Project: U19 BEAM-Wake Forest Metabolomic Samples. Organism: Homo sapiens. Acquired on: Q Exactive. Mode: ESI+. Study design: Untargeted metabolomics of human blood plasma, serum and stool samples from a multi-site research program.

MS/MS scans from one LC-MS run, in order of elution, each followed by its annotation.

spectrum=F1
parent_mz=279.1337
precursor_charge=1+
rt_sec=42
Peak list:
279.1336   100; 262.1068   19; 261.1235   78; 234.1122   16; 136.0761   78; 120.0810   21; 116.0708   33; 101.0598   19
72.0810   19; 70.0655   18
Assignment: Fragments: 261.1235 C14H17N2O3+, 136.0761 C8H10NO+, 116.0708 C5H10NO2+. Composition C14H19N2O4+; not identified further. Class: Carboxylic acids and derivatives.

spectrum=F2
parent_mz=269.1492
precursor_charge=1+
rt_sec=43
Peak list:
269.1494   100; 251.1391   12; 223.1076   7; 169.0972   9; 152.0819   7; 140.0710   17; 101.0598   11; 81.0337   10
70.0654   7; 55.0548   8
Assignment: Main product ions: 251.1391 C13H19N2O3+, 140.0710 C7H10NO2+. Tentative composition C13H21N2O4+.

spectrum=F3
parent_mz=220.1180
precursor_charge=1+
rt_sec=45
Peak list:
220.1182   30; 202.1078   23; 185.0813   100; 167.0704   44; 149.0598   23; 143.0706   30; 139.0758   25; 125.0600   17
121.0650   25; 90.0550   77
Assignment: Assigned ions: 185.0813 C9H13O4+, 167.0704 C9H11O3+, 143.0706 C7H11O3+, 90.0550 C3H8NO2+. Likely formula C9H17NO5 ([M+H]+, ion C9H18NO5+).
Chance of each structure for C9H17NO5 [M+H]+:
pantothenic acid, CC(C)(CO)C(O)C(=O)NCCC(=O)O, p=0.28
none of these, p=0.72

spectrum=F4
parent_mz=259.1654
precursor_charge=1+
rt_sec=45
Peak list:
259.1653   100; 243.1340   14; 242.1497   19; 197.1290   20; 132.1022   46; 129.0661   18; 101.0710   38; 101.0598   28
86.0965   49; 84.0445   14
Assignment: Fragments: 132.1022 C6H14NO2+, 86.0965 C5H12N+. Composition C12H23N2O4+; not identified further.

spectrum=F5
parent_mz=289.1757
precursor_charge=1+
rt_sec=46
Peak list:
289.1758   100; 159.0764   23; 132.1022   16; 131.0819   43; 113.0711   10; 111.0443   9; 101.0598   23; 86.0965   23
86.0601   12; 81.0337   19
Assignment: Fragment formulas: 159.0764 C6H11N2O3+, 131.0819 C5H11N2O2+, 101.0598 C5H9O2+, 86.0965 C5H12N+. Composition C13H25N2O5+; not identified further.

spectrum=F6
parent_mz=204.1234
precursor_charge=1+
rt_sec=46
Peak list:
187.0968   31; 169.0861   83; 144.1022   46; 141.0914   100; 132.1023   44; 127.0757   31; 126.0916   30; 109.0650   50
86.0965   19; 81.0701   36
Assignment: Assigned ions: 169.0861 C9H13O3+, 141.0914 C8H13O2+, 109.0650 C7H9O+. Composition C9H18NO4+; not identified further.

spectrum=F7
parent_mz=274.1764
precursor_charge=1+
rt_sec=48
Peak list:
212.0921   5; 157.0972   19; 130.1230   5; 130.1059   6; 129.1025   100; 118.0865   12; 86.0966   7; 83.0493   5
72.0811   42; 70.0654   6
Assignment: Peaks explained: 157.0972 C7H13N2O2+, 129.1025 C6H13N2O+, 118.0865 C5H12NO2+, 72.0811 C4H10N+. Likely formula C12H23N3O4 ([M+H]+, ion C12H24N3O4+).
Chance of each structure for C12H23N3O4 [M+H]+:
Gly-Val-Val, CC(C)C(NC(=O)C(NC(=O)CN)C(C)C)C(=O)O, p=0.45
Val-Gly-Val, CC(C)C(N)C(=O)NCC(=O)NC(C(=O)O)C(C)C, p=0.05
none of these, p=0.50

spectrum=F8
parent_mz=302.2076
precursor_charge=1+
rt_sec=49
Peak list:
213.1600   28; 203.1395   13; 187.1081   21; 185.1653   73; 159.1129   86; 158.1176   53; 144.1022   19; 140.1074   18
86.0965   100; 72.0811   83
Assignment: Likely formula C14H27N3O4 ([M+H]+, ion C14H28N3O4+).

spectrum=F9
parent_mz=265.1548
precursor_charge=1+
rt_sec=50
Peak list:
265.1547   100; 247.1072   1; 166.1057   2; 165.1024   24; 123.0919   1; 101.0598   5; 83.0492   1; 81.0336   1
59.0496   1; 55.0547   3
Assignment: Assigned ions: 165.1024 C9H13N2O+, 123.0919 C7H11N2+, 101.0598 C5H9O2+, 83.0492 C5H7O+, 55.0547 C4H7+. Composition C14H21N2O3+; not identified further.

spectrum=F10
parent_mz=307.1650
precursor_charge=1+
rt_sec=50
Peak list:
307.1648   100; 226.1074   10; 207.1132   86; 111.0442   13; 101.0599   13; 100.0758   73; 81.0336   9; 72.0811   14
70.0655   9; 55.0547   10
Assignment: Tentative composition C16H23N2O4+. This ion alone may not settle the call.

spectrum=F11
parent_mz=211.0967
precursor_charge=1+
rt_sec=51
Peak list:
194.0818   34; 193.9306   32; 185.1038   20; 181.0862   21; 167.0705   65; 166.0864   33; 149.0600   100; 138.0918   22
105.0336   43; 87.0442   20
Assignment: Fragments: 167.0705 C9H11O3+, 149.0600 C9H9O2+, 105.0336 C7H5O+. Composition C11H15O4+; not identified further.
Chance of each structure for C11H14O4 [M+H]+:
2-(2-Hydroxyethoxy)ethyl benzoate, O=C(OCCOCCO)c1ccccc1, p=0.09
3-(1,4-dioxaspiro[4.5]dec-7-en-7-yl)prop-2-enoic acid, O=C(O)C=CC1=CCCC2(C1)OCCO2, p=0.03
none of these, p=0.88

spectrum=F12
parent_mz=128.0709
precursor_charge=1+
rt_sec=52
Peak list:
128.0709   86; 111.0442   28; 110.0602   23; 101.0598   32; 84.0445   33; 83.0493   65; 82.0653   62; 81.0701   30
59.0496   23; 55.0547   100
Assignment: Peaks explained: 111.0442 C6H7O2+, 101.0598 C5H9O2+, 84.0445 C4H6NO+, 83.0493 C5H7O+, 82.0653 C5H8N+, 55.0547 C4H7+. Composition C6H10NO2+; not identified further.

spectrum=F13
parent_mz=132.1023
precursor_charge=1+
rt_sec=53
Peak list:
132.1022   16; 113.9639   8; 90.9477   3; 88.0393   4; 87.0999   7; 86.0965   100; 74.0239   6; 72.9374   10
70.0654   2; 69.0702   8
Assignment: Peaks explained: 86.0965 C5H12N+, 74.0239 C2H4NO2+, 69.0702 C5H9+. Likely formula C6H13NO2 ([M+H]+, ion C6H14NO2+).
Chance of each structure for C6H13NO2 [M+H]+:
Isoleucine, CCC(C)C(N)C(=O)O, p=0.30
Leucine, CC(C)CC(N)C(=O)O, p=0.06
none of these, p=0.64

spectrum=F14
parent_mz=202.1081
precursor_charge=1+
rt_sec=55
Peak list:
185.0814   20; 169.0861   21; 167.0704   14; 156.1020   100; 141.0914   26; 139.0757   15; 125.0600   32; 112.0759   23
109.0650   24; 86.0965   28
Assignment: Fragment formulas: 156.1020 C8H14NO2+, 125.0600 C7H9O2+. Composition C9H16NO4+; not identified further.

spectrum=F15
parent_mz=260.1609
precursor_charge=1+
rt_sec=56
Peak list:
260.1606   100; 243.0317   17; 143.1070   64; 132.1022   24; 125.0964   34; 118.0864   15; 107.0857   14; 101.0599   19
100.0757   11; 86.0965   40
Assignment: Fragments: 143.1070 C8H15O2+, 132.1022 C6H14NO2+, 125.0964 C8H13O+, 118.0864 C5H12NO2+, 101.0599 C5H9O2+, 86.0965 C5H12N+. Likely formula C11H21N3O4 ([M+H]+, ion C11H22N3O4+).

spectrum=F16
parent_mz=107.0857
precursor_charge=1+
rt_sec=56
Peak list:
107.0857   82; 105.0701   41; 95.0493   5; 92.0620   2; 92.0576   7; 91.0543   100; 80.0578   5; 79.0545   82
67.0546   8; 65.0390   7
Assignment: Peaks explained: 91.0543 C7H7+, 79.0545 C6H7+, 67.0546 C5H7+. Composition C8H11+; not identified further. Possibly formed in the source.

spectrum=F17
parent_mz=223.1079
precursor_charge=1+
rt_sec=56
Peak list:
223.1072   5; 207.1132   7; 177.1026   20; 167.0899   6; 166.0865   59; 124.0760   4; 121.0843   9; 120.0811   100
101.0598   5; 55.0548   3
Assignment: Assigned ions: 177.1026 C10H13N2O+, 166.0865 C9H12NO2+, 120.0811 C8H10N+. Glycyl-L-phenylalanine, C11H14N2O3, [M+H]+, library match (level 2). SMILES NCC(=O)NC(Cc1ccccc1)C(=O)O

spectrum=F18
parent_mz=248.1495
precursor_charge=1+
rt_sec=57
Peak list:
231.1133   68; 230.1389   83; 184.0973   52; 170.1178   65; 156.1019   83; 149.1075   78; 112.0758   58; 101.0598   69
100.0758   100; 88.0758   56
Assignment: Fragment formulas: 230.1389 C11H20NO4+, 170.1178 C9H16NO2+, 156.1019 C8H14NO2+, 112.0758 C6H10NO+, 101.0598 C5H9O2+, 100.0758 C5H10NO+. Likely formula C11H21NO5 ([M+H]+, ion C11H22NO5+).

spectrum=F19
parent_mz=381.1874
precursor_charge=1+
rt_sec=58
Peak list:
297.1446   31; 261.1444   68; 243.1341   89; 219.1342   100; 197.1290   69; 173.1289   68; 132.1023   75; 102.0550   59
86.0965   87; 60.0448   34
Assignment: Peaks explained: 243.1341 C11H19N2O4+, 219.1342 C9H19N2O4+. Likely formula C15H28N2O9 ([M+H]+, ion C15H29N2O9+).

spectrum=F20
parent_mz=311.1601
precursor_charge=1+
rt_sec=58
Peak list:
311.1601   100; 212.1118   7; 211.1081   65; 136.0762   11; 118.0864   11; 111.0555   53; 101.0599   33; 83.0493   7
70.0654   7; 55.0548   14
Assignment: Assigned ions: 211.1081 C10H15N2O3+, 111.0555 C5H7N2O+, 101.0599 C5H9O2+. Formula only (level 4): C15H22N2O5, [M+H]+.
